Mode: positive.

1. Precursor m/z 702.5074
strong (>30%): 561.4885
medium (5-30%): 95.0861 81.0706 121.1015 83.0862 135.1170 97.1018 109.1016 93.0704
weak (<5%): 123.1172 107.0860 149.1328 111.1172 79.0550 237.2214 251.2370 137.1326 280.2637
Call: Fragments are those of a phosphatidylethanolamine. Mass fits PE 33:2, C38H72NO8P, as [M+H]+. RT = 8.2 min.
Peaks:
m/z 81.0706 C6H9+
m/z 83.0862 C6H11+
m/z 93.0704 C7H9+
m/z 95.0861 C7H11+
m/z 97.1018 C7H13+
m/z 107.0860 C8H11+
m/z 109.1016 C8H13+
m/z 121.1015 C9H13+
m/z 123.1172 C9H15+
m/z 135.1170 C10H15+
m/z 561.4885 C36H65O4+

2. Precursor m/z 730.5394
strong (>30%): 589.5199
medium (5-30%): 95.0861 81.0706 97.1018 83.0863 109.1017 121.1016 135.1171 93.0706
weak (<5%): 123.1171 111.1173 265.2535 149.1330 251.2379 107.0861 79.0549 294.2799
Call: Lipid: PE 35:2 (C40H76NO8P, [M+H]+). RT = 8.2 min.
Peaks:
m/z 81.0706 C6H9+
m/z 83.0863 C6H11+
m/z 93.0706 C7H9+
m/z 95.0861 C7H11+
m/z 97.1018 C7H13+
m/z 109.1017 C8H13+
m/z 121.1016 C9H13+
m/z 135.1171 C10H15+
m/z 589.5199 C38H69O4+

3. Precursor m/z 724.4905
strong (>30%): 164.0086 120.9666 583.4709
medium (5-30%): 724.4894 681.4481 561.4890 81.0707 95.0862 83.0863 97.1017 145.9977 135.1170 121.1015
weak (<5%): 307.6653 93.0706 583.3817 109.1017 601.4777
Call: Likely formula C38H72NO8P ([M+Na]+, ion C38H72NNaO8P+). Likely class: Glycerophospholipids. Estimated probability 0.99. RT = 8.2 min.
Peaks:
m/z 81.0707 C6H9+
m/z 83.0863 C6H11+
m/z 95.0862 C7H11+
m/z 97.1017 C7H13+
m/z 121.1015 C9H13+
m/z 135.1170 C10H15+
m/z 145.9977 C2H6NNaO3P+
m/z 164.0086 C2H8NNaO4P+
m/z 561.4890 C36H65O4+
m/z 681.4481 C36H67NaO8P+
m/z 724.4894 precursor

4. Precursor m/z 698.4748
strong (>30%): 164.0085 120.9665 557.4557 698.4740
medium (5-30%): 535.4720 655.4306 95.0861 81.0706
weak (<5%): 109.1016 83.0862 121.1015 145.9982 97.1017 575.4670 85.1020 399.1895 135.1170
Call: Likely formula C36H70NO8P ([M+Na]+, ion C36H70NNaO8P+). Likely class: Glycerophospholipids. Estimated probability 0.96. RT = 8.2 min.
Peaks:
m/z 81.0706 C6H9+
m/z 83.0862 C6H11+
m/z 95.0861 C7H11+
m/z 109.1016 C8H13+
m/z 121.1015 C9H13+
m/z 164.0085 C2H8NNaO4P+
m/z 557.4557 C34H62NaO4+
m/z 655.4306 C34H65NaO8P+
m/z 698.4740 precursor

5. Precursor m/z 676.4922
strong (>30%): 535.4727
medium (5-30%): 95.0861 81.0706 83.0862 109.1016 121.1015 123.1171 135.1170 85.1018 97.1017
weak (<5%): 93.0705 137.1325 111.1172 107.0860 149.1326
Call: Fragments are those of a phosphatidylethanolamine. Mass fits PE 31:1, C36H70NO8P, as [M+H]+. RT = 8.3 min.
Peaks:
m/z 81.0706 C6H9+
m/z 83.0862 C6H11+
m/z 85.1018 C6H13+
m/z 95.0861 C7H11+
m/z 97.1017 C7H13+
m/z 109.1016 C8H13+
m/z 121.1015 C9H13+
m/z 123.1171 C9H15+
m/z 135.1170 C10H15+
m/z 535.4727 C34H63O4+

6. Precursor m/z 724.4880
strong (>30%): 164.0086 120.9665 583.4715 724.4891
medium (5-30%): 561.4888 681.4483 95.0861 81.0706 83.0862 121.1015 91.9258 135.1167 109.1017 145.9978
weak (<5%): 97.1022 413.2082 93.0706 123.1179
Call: Likely formula C38H72NO8P ([M+Na]+, ion C38H72NNaO8P+). Likely class: Glycerophospholipids. Estimated probability 0.99. RT = 8.3 min.
Peaks:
m/z 81.0706 C6H9+
m/z 83.0862 C6H11+
m/z 95.0861 C7H11+
m/z 97.1022 C7H13+
m/z 109.1017 C8H13+
m/z 121.1015 C9H13+
m/z 135.1167 C10H15+
m/z 145.9978 C2H6NNaO3P+
m/z 164.0086 C2H8NNaO4P+
m/z 561.4888 C36H65O4+
m/z 681.4483 C36H67NaO8P+
m/z 724.4891 precursor

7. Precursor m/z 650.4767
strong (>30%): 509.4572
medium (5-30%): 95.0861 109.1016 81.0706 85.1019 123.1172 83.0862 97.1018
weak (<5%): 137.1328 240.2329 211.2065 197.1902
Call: PE 29:0, C34H68NO8P, [M+H]+; phosphatidylethanolamine by its class-specific fragments. RT = 8.3 min.
Peaks:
m/z 81.0706 C6H9+
m/z 83.0862 C6H11+
m/z 85.1019 C6H13+
m/z 95.0861 C7H11+
m/z 97.1018 C7H13+
m/z 109.1016 C8H13+
m/z 123.1172 C9H15+
m/z 509.4572 C32H61O4+

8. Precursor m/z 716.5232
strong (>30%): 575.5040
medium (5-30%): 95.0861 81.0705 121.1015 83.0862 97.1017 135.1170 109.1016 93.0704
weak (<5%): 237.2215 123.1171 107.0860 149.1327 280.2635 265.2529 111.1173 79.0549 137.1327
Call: PE 34:2, C39H74NO8P, [M+H]+; phosphatidylethanolamine by its class-specific fragments. RT = 8.3 min.
Peaks:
m/z 81.0705 C6H9+
m/z 83.0862 C6H11+
m/z 93.0704 C7H9+
m/z 95.0861 C7H11+
m/z 97.1017 C7H13+
m/z 107.0860 C8H11+
m/z 109.1016 C8H13+
m/z 121.1015 C9H13+
m/z 123.1171 C9H15+
m/z 135.1170 C10H15+
m/z 149.1327 C11H17+
m/z 237.2215 C16H29O+
m/z 575.5040 C37H67O4+

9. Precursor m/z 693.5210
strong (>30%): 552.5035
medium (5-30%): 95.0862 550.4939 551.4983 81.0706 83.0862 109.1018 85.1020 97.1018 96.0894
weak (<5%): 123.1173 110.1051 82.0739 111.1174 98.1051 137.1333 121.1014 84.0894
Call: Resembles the [M+H]+ spectrum of PE 31:1 (m/z 676.4912); the precursor differs by +H3N. That gives C36H74N2O8P+. The formula is firmer than the structure. RT = 8.3 min.
Peaks:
m/z 81.0706 C6H9+
m/z 83.0862 C6H11+
m/z 85.1020 C6H13+
m/z 95.0862 C7H11+
m/z 97.1018 C7H13+
m/z 109.1018 C8H13+
m/z 121.1014 C9H13+
m/z 123.1173 C9H15+

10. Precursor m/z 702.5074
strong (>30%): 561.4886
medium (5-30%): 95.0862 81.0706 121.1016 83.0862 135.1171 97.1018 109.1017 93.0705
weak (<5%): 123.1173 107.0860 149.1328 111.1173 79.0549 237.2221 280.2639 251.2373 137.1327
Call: Lipid: PE 33:2 (C38H72NO8P, [M+H]+). RT = 8.3 min.
Peaks:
m/z 81.0706 C6H9+
m/z 83.0862 C6H11+
m/z 93.0705 C7H9+
m/z 95.0862 C7H11+
m/z 97.1018 C7H13+
m/z 107.0860 C8H11+
m/z 109.1017 C8H13+
m/z 121.1016 C9H13+
m/z 123.1173 C9H15+
m/z 135.1171 C10H15+
m/z 561.4886 C36H65O4+

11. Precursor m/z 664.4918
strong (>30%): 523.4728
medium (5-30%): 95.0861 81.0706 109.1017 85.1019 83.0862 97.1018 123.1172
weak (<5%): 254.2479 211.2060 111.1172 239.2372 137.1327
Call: Lipid: PE 30:0 (C35H70NO8P, [M+H]+). RT = 8.3 min.
Peaks:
m/z 81.0706 C6H9+
m/z 83.0862 C6H11+
m/z 85.1019 C6H13+
m/z 95.0861 C7H11+
m/z 97.1018 C7H13+
m/z 109.1017 C8H13+
m/z 123.1172 C9H15+
m/z 523.4728 C33H63O4+

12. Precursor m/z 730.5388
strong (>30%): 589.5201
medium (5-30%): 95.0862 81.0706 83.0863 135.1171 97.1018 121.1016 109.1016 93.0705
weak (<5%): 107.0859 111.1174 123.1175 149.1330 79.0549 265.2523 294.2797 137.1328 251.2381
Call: [M+H]+ of PE 35:2, C40H76NO8P (rule-based lipid annotation). RT = 8.3 min.
Peaks:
m/z 81.0706 C6H9+
m/z 83.0863 C6H11+
m/z 93.0705 C7H9+
m/z 95.0862 C7H11+
m/z 97.1018 C7H13+
m/z 107.0859 C8H11+
m/z 109.1016 C8H13+
m/z 121.1016 C9H13+
m/z 135.1171 C10H15+
m/z 589.5201 C38H69O4+

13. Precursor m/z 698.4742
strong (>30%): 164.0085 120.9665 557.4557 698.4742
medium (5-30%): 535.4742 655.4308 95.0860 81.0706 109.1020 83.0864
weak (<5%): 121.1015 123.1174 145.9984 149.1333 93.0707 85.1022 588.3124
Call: Likely formula C36H70NO8P ([M+Na]+, ion C36H70NNaO8P+). Likely class: Glycerophospholipids. Estimated probability 0.97. RT = 8.3 min.
Peaks:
m/z 81.0706 C6H9+
m/z 83.0864 C6H11+
m/z 95.0860 C7H11+
m/z 109.1020 C8H13+
m/z 121.1015 C9H13+
m/z 123.1174 C9H15+
m/z 164.0085 C2H8NNaO4P+
m/z 535.4742 C34H63O4+
m/z 557.4557 C34H62NaO4+
m/z 655.4308 C34H65NaO8P+
m/z 698.4742 precursor

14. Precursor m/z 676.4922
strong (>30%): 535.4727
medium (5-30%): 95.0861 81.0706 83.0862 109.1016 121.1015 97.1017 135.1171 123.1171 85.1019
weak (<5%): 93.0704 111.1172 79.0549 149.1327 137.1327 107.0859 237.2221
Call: Lipid: PE 31:1 (C36H70NO8P, [M+H]+). RT = 8.4 min.
Peaks:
m/z 81.0706 C6H9+
m/z 83.0862 C6H11+
m/z 85.1019 C6H13+
m/z 95.0861 C7H11+
m/z 97.1017 C7H13+
m/z 109.1016 C8H13+
m/z 121.1015 C9H13+
m/z 123.1171 C9H15+
m/z 135.1171 C10H15+
m/z 535.4727 C34H63O4+

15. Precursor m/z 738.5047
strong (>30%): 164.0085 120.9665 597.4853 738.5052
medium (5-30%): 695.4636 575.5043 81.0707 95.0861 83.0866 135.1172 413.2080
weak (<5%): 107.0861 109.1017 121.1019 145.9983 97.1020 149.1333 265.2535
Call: Likely formula C39H74NO8P ([M+Na]+, ion C39H74NNaO8P+). Likely class: Glycerophospholipids. Estimated probability 0.90. RT = 8.4 min.
Peaks:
m/z 81.0707 C6H9+
m/z 83.0866 C6H11+
m/z 95.0861 C7H11+
m/z 107.0861 C8H11+
m/z 135.1172 C10H15+
m/z 164.0085 C2H8NNaO4P+
m/z 575.5043 C37H67O4+
m/z 597.4853 C37H66NaO4+
m/z 695.4636 C37H69NaO8P+
m/z 738.5052 precursor

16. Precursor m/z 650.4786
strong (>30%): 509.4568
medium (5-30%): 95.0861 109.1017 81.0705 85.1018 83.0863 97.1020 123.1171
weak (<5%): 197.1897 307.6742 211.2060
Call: Level 3: PE 29:0 | C34H68NO8P | [M+H]+. RT = 8.4 min.
Peaks:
m/z 81.0705 C6H9+
m/z 83.0863 C6H11+
m/z 85.1018 C6H13+
m/z 95.0861 C7H11+
m/z 97.1020 C7H13+
m/z 109.1017 C8H13+
m/z 123.1171 C9H15+
m/z 509.4568 C32H61O4+

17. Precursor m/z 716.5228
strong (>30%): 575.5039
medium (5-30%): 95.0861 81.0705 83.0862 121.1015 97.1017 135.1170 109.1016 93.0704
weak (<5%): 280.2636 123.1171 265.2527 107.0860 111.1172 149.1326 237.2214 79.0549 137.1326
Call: [M+H]+ of PE 34:2, C39H74NO8P (rule-based lipid annotation). RT = 8.4 min.
Peaks:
m/z 81.0705 C6H9+
m/z 83.0862 C6H11+
m/z 93.0704 C7H9+
m/z 95.0861 C7H11+
m/z 97.1017 C7H13+
m/z 107.0860 C8H11+
m/z 109.1016 C8H13+
m/z 111.1172 C8H15+
m/z 121.1015 C9H13+
m/z 123.1171 C9H15+
m/z 135.1170 C10H15+
m/z 265.2527 C18H33O+
m/z 280.2636 C18H34NO+
m/z 575.5039 C37H67O4+

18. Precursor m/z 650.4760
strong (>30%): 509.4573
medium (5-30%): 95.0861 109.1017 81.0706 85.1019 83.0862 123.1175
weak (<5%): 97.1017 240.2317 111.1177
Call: PE 29:0, C34H68NO8P, [M+H]+; phosphatidylethanolamine by its class-specific fragments. Sum composition; the individual chains are not resolved. RT = 8.4 min.
Peaks:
m/z 81.0706 C6H9+
m/z 83.0862 C6H11+
m/z 85.1019 C6H13+
m/z 95.0861 C7H11+
m/z 97.1017 C7H13+
m/z 109.1017 C8H13+
m/z 123.1175 C9H15+
m/z 509.4573 C32H61O4+

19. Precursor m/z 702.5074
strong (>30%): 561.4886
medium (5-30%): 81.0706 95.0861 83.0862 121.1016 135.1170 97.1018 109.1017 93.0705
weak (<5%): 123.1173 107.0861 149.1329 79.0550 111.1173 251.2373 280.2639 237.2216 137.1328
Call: PE 33:2, C38H72NO8P, [M+H]+; phosphatidylethanolamine by its class-specific fragments. RT = 8.4 min.
Peaks:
m/z 81.0706 C6H9+
m/z 83.0862 C6H11+
m/z 93.0705 C7H9+
m/z 95.0861 C7H11+
m/z 97.1018 C7H13+
m/z 107.0861 C8H11+
m/z 109.1017 C8H13+
m/z 121.1016 C9H13+
m/z 123.1173 C9H15+
m/z 135.1170 C10H15+
m/z 561.4886 C36H65O4+

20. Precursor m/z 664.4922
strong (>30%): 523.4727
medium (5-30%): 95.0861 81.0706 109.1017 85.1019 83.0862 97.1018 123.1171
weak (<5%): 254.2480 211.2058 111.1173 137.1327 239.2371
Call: phosphatidylethanolamine; PE 30:0; C35H70NO8P; [M+H]+. RT = 8.4 min.
Peaks:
m/z 81.0706 C6H9+
m/z 83.0862 C6H11+
m/z 85.1019 C6H13+
m/z 95.0861 C7H11+
m/z 97.1018 C7H13+
m/z 109.1017 C8H13+
m/z 123.1171 C9H15+
m/z 523.4727 C33H63O4+

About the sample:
Sample origin: Alteromonas
Acquired on: Q Exactive
Run details: extract: PPL SPE, not acidified; genotype: wild type; medium: iron-free medium
Title: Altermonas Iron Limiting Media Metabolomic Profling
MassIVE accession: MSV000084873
